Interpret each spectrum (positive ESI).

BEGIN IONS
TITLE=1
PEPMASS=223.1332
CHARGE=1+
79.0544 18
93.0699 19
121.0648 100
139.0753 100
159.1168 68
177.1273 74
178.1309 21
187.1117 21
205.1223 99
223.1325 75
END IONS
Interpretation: The ion is C13H19O3+. Elutes at 6.1 min.
Assigned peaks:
  79.0544: C6H7+
  93.0699: C7H9+
  121.0648: C8H9O+
  139.0753: C8H11O2+
  159.1168: C12H15+
  177.1273: C12H17O+
  187.1117: C13H15O+
  205.1223: C13H17O2+
  223.1325: precursor

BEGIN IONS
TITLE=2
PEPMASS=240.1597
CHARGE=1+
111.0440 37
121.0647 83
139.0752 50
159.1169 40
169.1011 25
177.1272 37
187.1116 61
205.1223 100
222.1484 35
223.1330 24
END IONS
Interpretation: The ion is C13H22NO3+. Elutes at 6.1 min.
Assigned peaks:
  111.0440: C6H7O2+
  121.0647: C8H9O+
  139.0752: C8H11O2+
  159.1169: C12H15+
  169.1011: C13H13+
  177.1272: C12H17O+
  187.1116: C13H15O+
  205.1223: C13H17O2+
  222.1484: C13H20NO2+
  223.1330: C13H19O3+

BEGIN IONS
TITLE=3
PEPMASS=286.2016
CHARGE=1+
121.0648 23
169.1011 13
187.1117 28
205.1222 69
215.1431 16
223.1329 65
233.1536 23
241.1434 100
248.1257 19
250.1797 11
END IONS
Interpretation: The ion is C15H28NO4+. Elutes at 6.1 min.
Assigned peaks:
  121.0648: C8H9O+
  169.1011: C13H13+
  187.1117: C13H15O+
  205.1222: C13H17O2+
  215.1431: C15H19O+
  223.1329: C13H19O3+
  233.1536: C15H21O2+
  241.1434: C13H21O4+
  250.1797: C15H24NO2+

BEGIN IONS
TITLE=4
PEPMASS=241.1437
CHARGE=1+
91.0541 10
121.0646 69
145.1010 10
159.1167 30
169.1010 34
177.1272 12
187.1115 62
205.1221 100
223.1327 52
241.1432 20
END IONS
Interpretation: The ion is C13H21O4+. Elutes at 6.1 min.
Assigned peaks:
  91.0541: C7H7+
  121.0646: C8H9O+
  145.1010: C11H13+
  159.1167: C12H15+
  169.1010: C13H13+
  177.1272: C12H17O+
  187.1115: C13H15O+
  205.1221: C13H17O2+
  223.1327: C13H19O3+
  241.1432: precursor

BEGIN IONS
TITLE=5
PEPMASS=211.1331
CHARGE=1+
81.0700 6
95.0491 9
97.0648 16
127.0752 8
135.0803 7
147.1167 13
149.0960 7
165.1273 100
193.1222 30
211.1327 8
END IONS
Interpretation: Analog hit: a known compound | CC(C(=O)O)=C1CCC2(C)CCC(O)C(C)C2C1=O | [M+H]+ | delta -56.0262 | -C3H4O. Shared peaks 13, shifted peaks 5. That gives C12H18O3 ([M+H]+). Treat the relationship as a lead only. Elutes at 6.1 min.
Assigned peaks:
  81.0700: C6H9+
  97.0648: C6H9O+
  147.1167: C11H15+
  149.0960: C10H13O+
  165.1273: C11H17O+
  193.1222: C12H17O2+
  211.1327: precursor

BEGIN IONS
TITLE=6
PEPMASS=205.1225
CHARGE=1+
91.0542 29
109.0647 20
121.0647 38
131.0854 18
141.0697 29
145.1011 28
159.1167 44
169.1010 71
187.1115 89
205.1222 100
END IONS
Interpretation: The ion is C13H17O2+. May be an in-source fragment of scan 1. Elutes at 6.1 min.
Assigned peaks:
  91.0542: C7H7+
  109.0647: C7H9O+
  121.0647: C8H9O+
  131.0854: C10H11+
  141.0697: C11H9+
  145.1011: C11H13+
  159.1167: C12H15+
  169.1010: C13H13+
  187.1115: C13H15O+
  205.1222: precursor

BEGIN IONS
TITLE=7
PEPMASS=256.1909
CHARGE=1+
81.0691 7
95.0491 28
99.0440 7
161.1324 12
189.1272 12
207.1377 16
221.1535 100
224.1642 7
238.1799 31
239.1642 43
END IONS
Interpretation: The ion is C14H26NO3+. Elutes at 6.2 min.
Assigned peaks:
  81.0691: C6H9+
  95.0491: C6H7O+
  99.0440: C5H7O2+
  161.1324: C12H17+
  189.1272: C13H17O+
  207.1377: C13H19O2+
  221.1535: C14H21O2+
  224.1642: C13H22NO2+
  238.1799: C14H24NO2+
  239.1642: C14H23O3+

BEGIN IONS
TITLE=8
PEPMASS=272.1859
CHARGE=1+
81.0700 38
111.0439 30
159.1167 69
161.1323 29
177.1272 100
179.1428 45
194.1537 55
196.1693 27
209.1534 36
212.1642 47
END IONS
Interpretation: The ion is C14H26NO4+. Elutes at 6.2 min.
Assigned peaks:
  81.0700: C6H9+
  111.0439: C6H7O2+
  159.1167: C12H15+
  161.1323: C12H17+
  177.1272: C12H17O+
  179.1428: C12H19O+
  194.1537: C12H20NO+
  196.1693: C12H22NO+
  209.1534: C13H21O2+
  212.1642: C12H22NO2+

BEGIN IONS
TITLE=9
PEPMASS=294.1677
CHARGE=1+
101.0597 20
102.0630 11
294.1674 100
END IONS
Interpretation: The ion is C14H25NNaO4+. This ion alone may not settle the call. Elutes at 6.2 min.
Assigned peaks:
  101.0597: C5H9O2+
  294.1674: precursor

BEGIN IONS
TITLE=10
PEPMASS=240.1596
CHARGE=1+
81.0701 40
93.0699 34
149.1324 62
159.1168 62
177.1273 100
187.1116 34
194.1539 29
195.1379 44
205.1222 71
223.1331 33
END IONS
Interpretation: The ion is C13H22NO3+. Elutes at 6.2 min.
Assigned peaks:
  81.0701: C6H9+
  93.0699: C7H9+
  149.1324: C11H17+
  159.1168: C12H15+
  177.1273: C12H17O+
  187.1116: C13H15O+
  194.1539: C12H20NO+
  195.1379: C12H19O2+
  205.1222: C13H17O2+
  223.1331: C13H19O3+

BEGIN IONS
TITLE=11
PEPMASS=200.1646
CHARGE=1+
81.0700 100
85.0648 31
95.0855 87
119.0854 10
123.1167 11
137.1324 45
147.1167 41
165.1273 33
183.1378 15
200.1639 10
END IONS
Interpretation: The ion is C11H22NO2+. Elutes at 6.3 min.
Assigned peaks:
  81.0700: C6H9+
  85.0648: C5H9O+
  95.0855: C7H11+
  119.0854: C9H11+
  123.1167: C9H15+
  137.1324: C10H17+
  147.1167: C11H15+
  165.1273: C11H17O+
  183.1378: C11H19O2+
  200.1639: precursor

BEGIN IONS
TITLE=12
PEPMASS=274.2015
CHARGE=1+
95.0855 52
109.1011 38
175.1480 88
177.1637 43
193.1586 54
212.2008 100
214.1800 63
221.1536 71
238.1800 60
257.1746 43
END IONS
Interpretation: The ion is C14H28NO4+. Elutes at 6.3 min.
Candidates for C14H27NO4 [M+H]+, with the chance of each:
  6-aminotetradecanedioic acid, NC(CCCCCCCC(=O)O)CCCCC(=O)O, p=19%
  something else, p=81%
Assigned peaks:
  95.0855: C7H11+
  109.1011: C8H13+
  175.1480: C13H19+
  177.1637: C13H21+
  193.1586: C13H21O+
  212.2008: C13H26NO+
  214.1800: C12H24NO2+
  221.1536: C14H21O2+
  238.1800: C14H24NO2+
  257.1746: C14H25O4+

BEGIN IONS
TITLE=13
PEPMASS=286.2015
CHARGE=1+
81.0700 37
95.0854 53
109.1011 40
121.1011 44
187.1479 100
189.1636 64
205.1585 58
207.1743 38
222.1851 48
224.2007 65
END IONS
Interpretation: The ion is C15H28NO4+. Elutes at 6.3 min.
Assigned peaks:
  81.0700: C6H9+
  95.0854: C7H11+
  109.1011: C8H13+
  187.1479: C14H19+
  189.1636: C14H21+
  205.1585: C14H21O+
  207.1743: C14H23O+
  222.1851: C14H24NO+
  224.2007: C14H26NO+

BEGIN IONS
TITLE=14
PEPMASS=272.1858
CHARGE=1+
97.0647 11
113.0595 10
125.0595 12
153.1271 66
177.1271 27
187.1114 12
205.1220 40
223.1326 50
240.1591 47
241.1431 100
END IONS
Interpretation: The ion is C14H26NO4+. Elutes at 6.4 min.
Assigned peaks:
  97.0647: C6H9O+
  113.0595: C6H9O2+
  125.0595: C7H9O2+
  153.1271: C10H17O+
  177.1271: C12H17O+
  187.1114: C13H15O+
  205.1220: C13H17O2+
  223.1326: C13H19O3+
  240.1591: C13H22NO3+
  241.1431: C13H21O4+

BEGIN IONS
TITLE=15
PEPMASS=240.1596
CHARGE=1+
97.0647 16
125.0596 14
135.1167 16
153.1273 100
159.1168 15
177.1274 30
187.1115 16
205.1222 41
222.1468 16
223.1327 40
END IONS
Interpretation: The ion is C13H22NO3+. Elutes at 6.4 min.
Assigned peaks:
  97.0647: C6H9O+
  125.0596: C7H9O2+
  135.1167: C10H15+
  153.1273: C10H17O+
  159.1168: C12H15+
  177.1274: C12H17O+
  187.1115: C13H15O+
  205.1222: C13H17O2+
  223.1327: C13H19O3+

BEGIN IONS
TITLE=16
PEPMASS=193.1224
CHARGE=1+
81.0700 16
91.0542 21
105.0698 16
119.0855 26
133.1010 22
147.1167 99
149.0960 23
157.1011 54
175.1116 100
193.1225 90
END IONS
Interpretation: The ion is C12H17O2+. Elutes at 6.4 min.
Assigned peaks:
  81.0700: C6H9+
  91.0542: C7H7+
  105.0698: C8H9+
  119.0855: C9H11+
  133.1010: C10H13+
  147.1167: C11H15+
  149.0960: C10H13O+
  157.1011: C12H13+
  175.1116: C12H15O+
  193.1225: precursor

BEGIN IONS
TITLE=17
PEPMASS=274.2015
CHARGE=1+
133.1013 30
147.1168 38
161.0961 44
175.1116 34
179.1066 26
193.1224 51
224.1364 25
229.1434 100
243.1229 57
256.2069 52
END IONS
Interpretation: The ion is C14H28NO4+. Elutes at 6.4 min.
Assigned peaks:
  133.1013: C10H13+
  147.1168: C11H15+
  161.0961: C11H13O+
  175.1116: C12H15O+
  179.1066: C11H15O2+
  193.1224: C12H17O2+
  229.1434: C12H21O4+

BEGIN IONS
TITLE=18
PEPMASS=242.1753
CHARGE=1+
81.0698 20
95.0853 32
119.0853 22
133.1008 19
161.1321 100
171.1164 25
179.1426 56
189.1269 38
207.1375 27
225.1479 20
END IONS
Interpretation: The ion is C13H24NO3+. Elutes at 6.4 min.
Assigned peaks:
  81.0698: C6H9+
  95.0853: C7H11+
  119.0853: C9H11+
  133.1008: C10H13+
  161.1321: C12H17+
  171.1164: C13H15+
  179.1426: C12H19O+
  189.1269: C13H17O+
  207.1375: C13H19O2+
  225.1479: C13H21O3+

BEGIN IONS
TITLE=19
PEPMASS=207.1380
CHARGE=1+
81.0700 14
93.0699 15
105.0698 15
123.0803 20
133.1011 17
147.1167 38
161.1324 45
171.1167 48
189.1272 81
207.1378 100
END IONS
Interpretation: The ion is C13H19O2+. May be an in-source fragment of scan 18. Elutes at 6.4 min.
Assigned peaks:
  81.0700: C6H9+
  93.0699: C7H9+
  105.0698: C8H9+
  123.0803: C8H11O+
  133.1011: C10H13+
  147.1167: C11H15+
  161.1324: C12H17+
  171.1167: C13H15+
  189.1272: C13H17O+
  207.1378: precursor

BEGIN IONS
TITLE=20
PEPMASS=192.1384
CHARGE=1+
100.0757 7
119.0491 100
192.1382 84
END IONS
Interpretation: Neutral formula C12H17NO ([M+H]+); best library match DEET, SMILES CCN(CC)C(=O)c1cccc(C)c1. Elutes at 6.5 min.
Assigned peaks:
  100.0757: C5H10NO+ (piece *C(=O)N(CC)CC)
  119.0491: C8H7O+ (piece *C(=O)c1cccc(C)c1)
  192.1382: precursor

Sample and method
Source given for the study: environmental samples
Mass spectrometer: Q Exactive
Preparation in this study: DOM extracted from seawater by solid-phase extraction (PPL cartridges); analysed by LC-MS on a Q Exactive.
Extract: solid-phase extraction (PPL)
Method: Q Exactive LC-MS
Setting: coral reef
Material: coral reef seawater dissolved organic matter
Title: DOM - Curacao Coral Reef
